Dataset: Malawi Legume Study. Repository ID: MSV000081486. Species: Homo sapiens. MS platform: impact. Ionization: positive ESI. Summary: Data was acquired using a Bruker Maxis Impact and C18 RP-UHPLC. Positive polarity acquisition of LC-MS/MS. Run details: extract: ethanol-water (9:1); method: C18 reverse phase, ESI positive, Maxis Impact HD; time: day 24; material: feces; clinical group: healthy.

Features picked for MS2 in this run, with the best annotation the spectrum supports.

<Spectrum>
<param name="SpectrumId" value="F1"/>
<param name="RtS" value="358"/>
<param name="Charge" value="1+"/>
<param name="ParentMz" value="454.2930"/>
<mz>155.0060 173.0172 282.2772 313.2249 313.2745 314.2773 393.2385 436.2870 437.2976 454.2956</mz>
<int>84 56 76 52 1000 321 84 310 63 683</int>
<annotation>"" "" "C18H36NO+" "" "C19H37O3+" "" "C19H38O6P+" "" "" "C21H45NO7P+ (precursor)"</annotation>
</Spectrum>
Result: [M+H]+ of LPE 16:0, C21H44NO7P (rule-based lipid annotation).

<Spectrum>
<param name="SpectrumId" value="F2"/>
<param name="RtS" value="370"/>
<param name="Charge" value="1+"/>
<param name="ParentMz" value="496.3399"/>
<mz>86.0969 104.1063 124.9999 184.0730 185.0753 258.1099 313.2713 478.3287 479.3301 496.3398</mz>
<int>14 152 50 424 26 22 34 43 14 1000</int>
<annotation>"" "C5H14NO+" "C2H6O4P+" "C5H15NO4P+" "" "C8H21NO6P+" "" "C24H49NO6P+" "" "C24H51NO7P+ (precursor)"</annotation>
</Spectrum>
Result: LPC 16:0, C24H50NO7P, [M+H]+; lysophosphatidylcholine by its class-specific fragments. The spectrum gives chain length, not branching or attachment site.

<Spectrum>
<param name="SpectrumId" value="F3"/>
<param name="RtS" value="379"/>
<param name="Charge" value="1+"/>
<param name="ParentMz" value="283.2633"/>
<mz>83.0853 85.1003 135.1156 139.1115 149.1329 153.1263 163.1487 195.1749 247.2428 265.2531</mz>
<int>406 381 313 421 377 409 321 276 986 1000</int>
<annotation>"C6H11+" "C6H13+" "C10H15+" "C9H15O+" "C11H17+" "C10H17O+" "" "C13H23O+" "C18H31+" "C18H33O+"</annotation>
</Spectrum>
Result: Ion formula C18H35O2+; adduct and structure open.

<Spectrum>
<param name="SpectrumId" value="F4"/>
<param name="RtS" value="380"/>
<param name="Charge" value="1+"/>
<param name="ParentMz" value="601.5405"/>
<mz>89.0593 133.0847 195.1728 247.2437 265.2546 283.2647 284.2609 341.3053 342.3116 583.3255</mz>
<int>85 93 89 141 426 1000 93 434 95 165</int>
<annotation>"" "" "" "C18H31+" "C18H33O+" "C18H35O2+" "" "C21H41O3+" "" ""</annotation>
</Spectrum>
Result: Ion formula C36H73O6+; adduct and structure open.

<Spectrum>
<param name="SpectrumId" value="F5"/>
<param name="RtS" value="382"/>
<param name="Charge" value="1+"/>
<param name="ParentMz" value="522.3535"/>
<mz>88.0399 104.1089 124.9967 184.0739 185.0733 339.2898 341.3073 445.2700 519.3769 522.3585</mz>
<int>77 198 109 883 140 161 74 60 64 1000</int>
<annotation>"C3H6NO2+" "" "" "C5H15NO4P+" "" "C21H39O3+" "" "C23H42O6P+" "" "C26H53NO7P+ (precursor)"</annotation>
</Spectrum>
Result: Ion formula C26H53NO7P+; adduct and structure open. Class: Glycerophospholipids.

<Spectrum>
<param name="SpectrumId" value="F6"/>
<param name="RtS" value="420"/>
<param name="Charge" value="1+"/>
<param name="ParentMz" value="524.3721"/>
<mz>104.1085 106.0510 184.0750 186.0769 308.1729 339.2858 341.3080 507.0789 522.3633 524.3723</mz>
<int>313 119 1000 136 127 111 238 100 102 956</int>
<annotation>"" "C3H8NO3+" "C12H10NO+" "" "" "" "" "" "" "C26H55NO7P+ (precursor)"</annotation>
</Spectrum>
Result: LPC 18:0, C26H54NO7P, [M+H]+; lysophosphatidylcholine by its class-specific fragments.

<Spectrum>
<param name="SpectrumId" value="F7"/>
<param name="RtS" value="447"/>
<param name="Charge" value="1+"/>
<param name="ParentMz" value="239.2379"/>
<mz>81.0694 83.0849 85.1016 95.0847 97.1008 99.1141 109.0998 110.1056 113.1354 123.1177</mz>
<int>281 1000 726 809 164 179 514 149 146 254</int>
<annotation>"C6H9+" "C6H11+" "C6H13+" "C7H11+" "C7H13+" "" "" "" "" "C9H15+"</annotation>
</Spectrum>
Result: Ion formula C16H31O+; adduct and structure open. Class: Fatty Acyls.

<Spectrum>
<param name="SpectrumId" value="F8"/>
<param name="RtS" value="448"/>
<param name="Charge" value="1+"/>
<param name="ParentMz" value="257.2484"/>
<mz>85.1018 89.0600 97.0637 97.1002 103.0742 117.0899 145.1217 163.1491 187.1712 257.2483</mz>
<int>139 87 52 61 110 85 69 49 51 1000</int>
<annotation>"C6H13+" "" "C6H9O+" "C7H13+" "C5H11O2+" "C6H13O2+" "C8H17O2+" "" "" "C16H33O2+ (precursor)"</annotation>
</Spectrum>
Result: C16H33O2+; most likely C16H32O2 as [M+H]+. No structure assigned.
Ranked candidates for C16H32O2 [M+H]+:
Palmitic acid, CCCCCCCCCCCCCCCC(=O)O: 0.30
Methyl pentadecanoate, CCCCCCCCCCCCCCC(=O)OC: 0.10
2,6,10-trimethyltridecanoic acid, CCCC(C)CCCC(C)CCCC(C)C(=O)O: 0.08
something else: 0.52

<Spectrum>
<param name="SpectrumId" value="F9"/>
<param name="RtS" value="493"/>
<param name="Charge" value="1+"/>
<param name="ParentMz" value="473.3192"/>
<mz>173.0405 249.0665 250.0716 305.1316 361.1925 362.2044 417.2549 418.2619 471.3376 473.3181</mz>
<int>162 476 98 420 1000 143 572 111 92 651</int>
<annotation>"" "C13H14O3P+" "" "C17H22O3P+" "C21H30O3P+" "" "C25H38O3P+" "" "" "C29H46O3P+ (precursor)"</annotation>
</Spectrum>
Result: C29H46O3P+; most likely C29H45O3P as [M+H]+. No structure assigned. Class: Benzene and substituted derivatives.
Ranked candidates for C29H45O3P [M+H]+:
CC(C)(C)c1ccc(OP(C)(=O)Oc2ccc(C(C)(C)C)cc2C(C)(C)C)c(C(C)(C)C)c1: 0.25
bis(2,4-ditert-butylphenyl) methyl phosphite, COP(Oc1ccc(C(C)(C)C)cc1C(C)(C)C)Oc1ccc(C(C)(C)C)cc1C(C)(C)C: 0.14
Cc1cc(C(C)(C)C)c(OP(O)Oc2ccc(C(C)(C)C)cc2C(C)(C)C)c(C(C)(C)C)c1: 0.11
something else: 0.50

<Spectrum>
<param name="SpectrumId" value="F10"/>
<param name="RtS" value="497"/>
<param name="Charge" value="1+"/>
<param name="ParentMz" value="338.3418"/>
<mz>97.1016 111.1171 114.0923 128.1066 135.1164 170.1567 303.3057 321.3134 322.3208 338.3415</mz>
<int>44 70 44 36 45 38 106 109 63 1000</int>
<annotation>"C7H13+" "C8H15+" "C6H12NO+" "C7H14NO+" "C10H15+" "" "C22H39+" "C22H41O+" "" "C22H44NO+ (precursor)"</annotation>
</Spectrum>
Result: C22H44NO+; most likely C22H43NO as [M+H]+. No structure assigned. Class: Fatty Acyls.

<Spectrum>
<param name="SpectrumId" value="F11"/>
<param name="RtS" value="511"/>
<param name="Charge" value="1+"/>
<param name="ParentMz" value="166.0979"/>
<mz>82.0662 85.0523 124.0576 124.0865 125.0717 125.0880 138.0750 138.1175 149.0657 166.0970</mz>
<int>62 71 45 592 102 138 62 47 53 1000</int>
<annotation>"C5H8N+" "" "" "C6H10N3+" "C6H9N2O+" "" "" "" "" "C8H12N3O+ (precursor)"</annotation>
</Spectrum>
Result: C8H12N3O+; most likely C8H11N3O as [M+H]+. No structure assigned. Class: Organonitrogen compounds.
Ranked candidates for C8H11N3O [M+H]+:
N-(4,6-dimethylpyrimidin-2-yl)acetamide, CC(=O)Nc1nc(C)cc(C)n1: 0.05
N-(2,5-dimethylpyrimidin-4-yl)acetamide, CC(=O)Nc1nc(C)ncc1C (in silico): 0.05
something else: 0.90

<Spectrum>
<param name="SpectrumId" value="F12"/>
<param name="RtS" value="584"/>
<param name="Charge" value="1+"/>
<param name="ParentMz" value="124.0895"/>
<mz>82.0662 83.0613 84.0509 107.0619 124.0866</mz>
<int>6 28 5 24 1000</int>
<annotation>"C5H8N+" "C4H7N2+" "" "" "C6H10N3+ (precursor)"</annotation>
</Spectrum>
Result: Ion formula C6H10N3+; adduct and structure open.
